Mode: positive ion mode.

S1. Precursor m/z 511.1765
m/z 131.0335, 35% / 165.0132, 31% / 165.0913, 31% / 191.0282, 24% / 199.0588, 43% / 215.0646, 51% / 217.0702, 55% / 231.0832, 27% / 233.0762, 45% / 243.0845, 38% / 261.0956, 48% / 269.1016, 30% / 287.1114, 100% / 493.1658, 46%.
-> Formula only (level 4): ion C19H22F3N10O4+; adduct uncertain. tR 1.2 min.

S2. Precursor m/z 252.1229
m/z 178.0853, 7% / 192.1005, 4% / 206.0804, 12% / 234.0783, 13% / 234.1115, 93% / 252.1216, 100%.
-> Likely formula C13H17NO4 ([M+H]+, ion C13H18NO4+). tR 1.8 min.

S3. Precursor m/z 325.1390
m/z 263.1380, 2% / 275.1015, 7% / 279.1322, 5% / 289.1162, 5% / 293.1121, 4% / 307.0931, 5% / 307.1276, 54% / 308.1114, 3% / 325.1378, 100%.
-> Likely formula C15H20N2O6 ([M+H]+, ion C15H21N2O6+). tR 2.0 min.

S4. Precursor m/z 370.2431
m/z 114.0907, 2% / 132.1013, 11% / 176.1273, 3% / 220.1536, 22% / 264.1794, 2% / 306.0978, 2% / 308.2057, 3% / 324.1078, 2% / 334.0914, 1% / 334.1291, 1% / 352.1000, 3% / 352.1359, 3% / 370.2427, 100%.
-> Fragments: 308.2057 C14H30NO6+, 264.1794 C12H26NO5+, 220.1536 C10H22NO4+, 176.1273 C8H18NO3+, 132.1013 C6H14NO2+, 114.0907 C6H12NO+. Likely formula C16H35NO8 ([M+H]+, ion C16H36NO8+). tR 2.1 min.

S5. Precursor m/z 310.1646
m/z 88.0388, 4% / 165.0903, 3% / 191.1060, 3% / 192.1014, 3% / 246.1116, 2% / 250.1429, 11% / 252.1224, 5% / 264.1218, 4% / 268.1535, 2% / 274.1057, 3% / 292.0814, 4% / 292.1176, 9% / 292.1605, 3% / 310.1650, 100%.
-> Ion formula C16H24NO5+; adduct and structure open. tR 2.8 min.

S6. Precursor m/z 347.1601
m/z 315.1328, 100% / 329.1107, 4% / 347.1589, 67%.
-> Ion formula C18H23N2O5+; adduct and structure open. tR 3.2 min.

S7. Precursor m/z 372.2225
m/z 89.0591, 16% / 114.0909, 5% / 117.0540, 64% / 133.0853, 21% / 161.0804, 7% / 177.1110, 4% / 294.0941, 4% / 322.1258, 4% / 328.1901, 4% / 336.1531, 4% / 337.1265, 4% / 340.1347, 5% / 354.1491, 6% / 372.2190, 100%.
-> Likely formula C15H30O9 ([M+NH4]+, ion C15H34NO9+). Class: Carboxylic acids and derivatives. tR 3.7 min.
Structure candidates for C15H30O9 [M+NH4]+, most likely first: COC(=O)COCCOCCOCCOCCOCCOCCO (0.23); O=C(O)CCOCCOCCOCCOCCOCCOCCO (0.16); none of these (0.61)

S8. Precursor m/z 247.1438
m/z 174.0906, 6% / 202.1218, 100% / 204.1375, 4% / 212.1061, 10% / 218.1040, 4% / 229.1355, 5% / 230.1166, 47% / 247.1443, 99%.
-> Main product ions: 230.1166 C14H16NO2+, 202.1218 C13H16NO+. Ion formula C14H19N2O2+; adduct and structure open. tR 4.4 min.

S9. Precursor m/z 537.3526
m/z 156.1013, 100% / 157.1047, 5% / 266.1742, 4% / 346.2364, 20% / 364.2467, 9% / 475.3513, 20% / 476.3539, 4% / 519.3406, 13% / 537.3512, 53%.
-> Fragment formulas: 475.3513 C28H47N2O4+, 346.2364 C21H32NO3+, 156.1013 C8H14NO2+. Best ion formula, uncertain: C29H49N2O7+. tR 4.4 min.

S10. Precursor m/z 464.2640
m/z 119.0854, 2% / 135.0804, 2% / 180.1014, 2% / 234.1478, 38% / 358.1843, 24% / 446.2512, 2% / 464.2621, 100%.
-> Best ion formula, uncertain: C25H38NO7+. tR 4.6 min.

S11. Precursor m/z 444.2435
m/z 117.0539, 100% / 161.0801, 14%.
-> Likely formula C18H34O11 ([M+NH4]+, ion C18H38NO11+). Class: Carboxylic acids and derivatives. tR 4.8 min.
Structure candidates for C18H34O11 [M+NH4]+, most likely first: COC(=O)COCCOCCOCCOCCOCCOCCOCC(=O)OC (0.46); O=C(O)CCOCCOCCOCCOCCOCCOCCOCCC(=O)O (0.05); none of these (0.49)

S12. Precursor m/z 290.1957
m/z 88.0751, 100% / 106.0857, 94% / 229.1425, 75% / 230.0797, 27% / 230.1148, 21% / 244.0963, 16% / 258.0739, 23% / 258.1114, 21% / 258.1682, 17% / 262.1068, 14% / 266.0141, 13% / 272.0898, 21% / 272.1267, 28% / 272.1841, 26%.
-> Likely formula C14H27NO5 ([M+H]+, ion C14H28NO5+). tR 4.8 min.
Structure candidates for C14H27NO5 [M+H]+, most likely first: O=C(O)CCCCCCCCC(=O)OCCNCCO (in silico) (0.11); 10-[bis(2-hydroxyethyl)amino]-10-oxodecanoic acid, O=C(O)CCCCCCCCC(=O)N(CCO)CCO (in silico) (0.04); none of these (0.85)

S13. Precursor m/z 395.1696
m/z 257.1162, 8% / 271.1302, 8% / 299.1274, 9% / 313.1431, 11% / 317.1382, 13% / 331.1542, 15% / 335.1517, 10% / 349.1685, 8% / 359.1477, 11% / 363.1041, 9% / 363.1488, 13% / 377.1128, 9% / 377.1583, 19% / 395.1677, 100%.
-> Likely formula C20H26O8 ([M+H]+, ion C20H27O8+). tR 5.0 min.

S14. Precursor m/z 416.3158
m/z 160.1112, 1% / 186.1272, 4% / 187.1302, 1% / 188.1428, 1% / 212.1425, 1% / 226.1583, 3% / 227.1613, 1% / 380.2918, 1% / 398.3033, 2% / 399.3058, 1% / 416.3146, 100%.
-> Ion formula C26H42NO3+; adduct and structure open. tR 5.3 min.

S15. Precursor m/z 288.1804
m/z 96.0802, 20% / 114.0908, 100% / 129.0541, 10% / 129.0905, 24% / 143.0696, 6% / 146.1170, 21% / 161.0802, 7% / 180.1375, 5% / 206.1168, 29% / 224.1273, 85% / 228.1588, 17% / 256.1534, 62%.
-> Peaks explained: 224.1273 C12H18NO3+, 114.0908 C6H12NO+. Likely formula C14H25NO5 ([M+H]+, ion C14H26NO5+). Class: Fatty Acyls. tR 5.4 min.
Structure candidates for C14H25NO5 [M+H]+, most likely first: COC(=O)CCCCCNC(=O)CCCCCC(=O)O (in silico) (0.10); COC(=O)CCCCCNC(=O)CCCCC(=O)OC (in silico) (0.05); none of these (0.85)

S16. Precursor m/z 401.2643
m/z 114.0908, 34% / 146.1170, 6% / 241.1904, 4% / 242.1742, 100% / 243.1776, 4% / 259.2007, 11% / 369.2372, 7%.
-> Likely formula C20H36N2O6 ([M+H]+, ion C20H37N2O6+). Class: Fatty Acyls. tR 5.6 min.
Structure candidates for C20H36N2O6 [M+H]+, most likely first: COC(=O)CCCCCNC(=O)CCCCCNC(=O)CCCCC(=O)OC (in silico) (0.14); none of these (0.86)

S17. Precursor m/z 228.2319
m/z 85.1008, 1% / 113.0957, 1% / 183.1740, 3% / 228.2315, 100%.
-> Ion formula C14H30NO+; adduct and structure open. tR 5.7 min.

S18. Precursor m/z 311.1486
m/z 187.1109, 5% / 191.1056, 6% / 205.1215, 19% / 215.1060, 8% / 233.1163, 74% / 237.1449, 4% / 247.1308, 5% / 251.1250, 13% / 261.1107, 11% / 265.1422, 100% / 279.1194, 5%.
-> Fragment formulas: 265.1422 C15H21O4+, 233.1163 C14H17O3+, 205.1215 C13H17O2+. Likely formula C16H22O6 ([M+H]+, ion C16H23O6+). tR 5.7 min.

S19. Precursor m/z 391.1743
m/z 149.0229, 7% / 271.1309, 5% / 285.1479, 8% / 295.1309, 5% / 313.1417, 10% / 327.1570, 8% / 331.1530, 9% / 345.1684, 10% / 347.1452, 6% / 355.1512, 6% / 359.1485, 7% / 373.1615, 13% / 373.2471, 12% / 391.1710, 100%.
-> Likely formula C21H26O7 ([M+H]+, ion C21H27O7+). tR 6.0 min.

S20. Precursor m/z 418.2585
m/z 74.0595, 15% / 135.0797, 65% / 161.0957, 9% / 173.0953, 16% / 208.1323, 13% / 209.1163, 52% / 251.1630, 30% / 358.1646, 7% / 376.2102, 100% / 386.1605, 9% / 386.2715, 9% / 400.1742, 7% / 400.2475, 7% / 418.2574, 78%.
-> Assigned ions: 376.2102 C21H30NO5+, 209.1163 C12H17O3+, 135.0797 C9H11O+. Likely formula C24H35NO5 ([M+H]+, ion C24H36NO5+). Class: Benzene and substituted derivatives. tR 6.3 min.
Structure candidates for C24H35NO5 [M+H]+, most likely first: CC(C)OCC(O)COc1ccc(C(C)(C)c2ccc(OCC(O)CN)cc2)cc1 (in silico) (0.14); none of these (0.86)

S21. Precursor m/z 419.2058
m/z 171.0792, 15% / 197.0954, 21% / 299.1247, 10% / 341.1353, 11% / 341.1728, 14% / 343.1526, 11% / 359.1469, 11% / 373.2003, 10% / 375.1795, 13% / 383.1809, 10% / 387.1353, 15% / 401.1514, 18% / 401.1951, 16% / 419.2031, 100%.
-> Peaks explained: 401.1951 C23H29O6+, 197.0954 C14H13O+, 171.0792 C12H11O+. Ion formula C23H31O7+; adduct and structure open. tR 6.6 min.
Structure candidates for C23H30O7 [M+H]+, most likely first: CCOC1CC(C(=O)OC)C2(C)CCC3C(=O)OC(c4ccoc4)CC3(C)C2C1=O (0.29); none of these (0.71)

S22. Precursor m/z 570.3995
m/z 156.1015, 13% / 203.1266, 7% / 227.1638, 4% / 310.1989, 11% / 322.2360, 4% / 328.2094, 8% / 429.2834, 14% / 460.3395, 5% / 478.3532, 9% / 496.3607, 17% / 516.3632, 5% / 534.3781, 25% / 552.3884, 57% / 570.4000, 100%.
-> Likely formula C31H55NO8 ([M+H]+, ion C31H56NO8+). tR 6.7 min.

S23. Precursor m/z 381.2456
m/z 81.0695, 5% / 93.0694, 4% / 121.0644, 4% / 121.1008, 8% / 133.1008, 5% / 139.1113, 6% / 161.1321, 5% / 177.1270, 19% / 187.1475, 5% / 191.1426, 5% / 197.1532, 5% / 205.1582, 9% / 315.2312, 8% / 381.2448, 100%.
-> Level 4: C22H37O3S+. tR 6.9 min.

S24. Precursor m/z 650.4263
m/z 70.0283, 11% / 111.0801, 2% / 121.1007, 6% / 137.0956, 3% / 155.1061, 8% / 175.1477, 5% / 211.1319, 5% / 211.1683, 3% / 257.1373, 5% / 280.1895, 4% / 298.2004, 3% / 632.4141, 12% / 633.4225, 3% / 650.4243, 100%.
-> Main product ions: 632.4141 C36H58NO8+, 155.1061 C9H15O2+, 70.0283 C3H4NO+. Ion formula C36H60NO9+; adduct and structure open. tR 7.3 min.

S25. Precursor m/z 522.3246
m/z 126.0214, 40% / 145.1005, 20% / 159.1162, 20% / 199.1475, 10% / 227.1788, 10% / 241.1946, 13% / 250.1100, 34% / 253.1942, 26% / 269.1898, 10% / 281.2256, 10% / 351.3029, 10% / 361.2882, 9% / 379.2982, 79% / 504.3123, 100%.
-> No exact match. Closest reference: Taurocholic acid, CC(CCC(=O)NCCS(=O)(=O)O)C1CCC2C3C(O)CC4CC(O)CCC4(C)C3CC(O)C12C ([M+H-2H2O]+ 480.2778), shifted by +42.0470 (+C3H6). That gives C29H48NO5S+. The formula is firmer than the structure. tR 7.4 min.

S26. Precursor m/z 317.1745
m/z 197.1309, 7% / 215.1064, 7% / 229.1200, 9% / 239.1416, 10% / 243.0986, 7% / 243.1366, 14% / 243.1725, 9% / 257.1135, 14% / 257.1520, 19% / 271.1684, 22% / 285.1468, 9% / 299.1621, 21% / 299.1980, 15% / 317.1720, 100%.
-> Ion formula C19H25O4+; adduct and structure open. tR 8.3 min.

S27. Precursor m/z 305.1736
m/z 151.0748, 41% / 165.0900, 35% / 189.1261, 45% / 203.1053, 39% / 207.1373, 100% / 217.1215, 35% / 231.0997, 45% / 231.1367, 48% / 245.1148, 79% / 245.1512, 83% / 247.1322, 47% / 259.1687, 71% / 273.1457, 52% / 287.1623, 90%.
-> Ion formula C18H25O4+; adduct and structure open. tR 8.3 min.

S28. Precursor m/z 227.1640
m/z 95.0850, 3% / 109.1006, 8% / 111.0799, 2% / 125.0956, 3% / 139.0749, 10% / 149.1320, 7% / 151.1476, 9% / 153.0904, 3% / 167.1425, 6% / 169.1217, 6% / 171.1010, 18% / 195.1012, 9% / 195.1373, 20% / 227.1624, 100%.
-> Fragment formulas: 195.1373 C12H19O2+, 171.1010 C9H15O3+, 151.1476 C11H19+, 149.1320 C11H17+, 139.0749 C8H11O2+, 109.1006 C8H13+. Ion formula C13H23O3+; adduct and structure open. tR 8.7 min.

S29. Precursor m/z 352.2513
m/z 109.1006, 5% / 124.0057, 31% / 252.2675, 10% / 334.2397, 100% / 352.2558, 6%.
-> Likely formula C17H37NO4S ([M+H]+, ion C17H38NO4S+). Class: Organic sulfonic acids and derivatives. tR 8.7 min.
Structure candidates for C17H37NO4S [M+H]+, most likely first: Capnine, CC(C)CCCCCCCCCCCC(O)C(N)CS(=O)(=O)O (0.30); CCCCCCCCCCCCCCC(O)C(N)CS(=O)(=O)O (in silico) (0.08); none of these (0.62)

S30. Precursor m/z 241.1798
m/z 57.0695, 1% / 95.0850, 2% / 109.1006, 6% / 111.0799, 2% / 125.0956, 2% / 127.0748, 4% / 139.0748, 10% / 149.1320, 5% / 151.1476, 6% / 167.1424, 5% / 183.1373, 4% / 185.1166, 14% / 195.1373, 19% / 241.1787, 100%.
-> Ion formula C14H25O3+; adduct and structure open. tR 9.2 min.

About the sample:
Source given for the study: environmental samples
Mass spectrometer: LTQ Orbitrap Elite
Preparation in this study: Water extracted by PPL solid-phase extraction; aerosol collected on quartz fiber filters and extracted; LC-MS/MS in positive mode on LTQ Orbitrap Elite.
Extract: PPL solid-phase extraction
Setting: surf zone
Latitude and longitude as deposited: 32.87 N, 117.26 W
Material: seawater or river water
Method: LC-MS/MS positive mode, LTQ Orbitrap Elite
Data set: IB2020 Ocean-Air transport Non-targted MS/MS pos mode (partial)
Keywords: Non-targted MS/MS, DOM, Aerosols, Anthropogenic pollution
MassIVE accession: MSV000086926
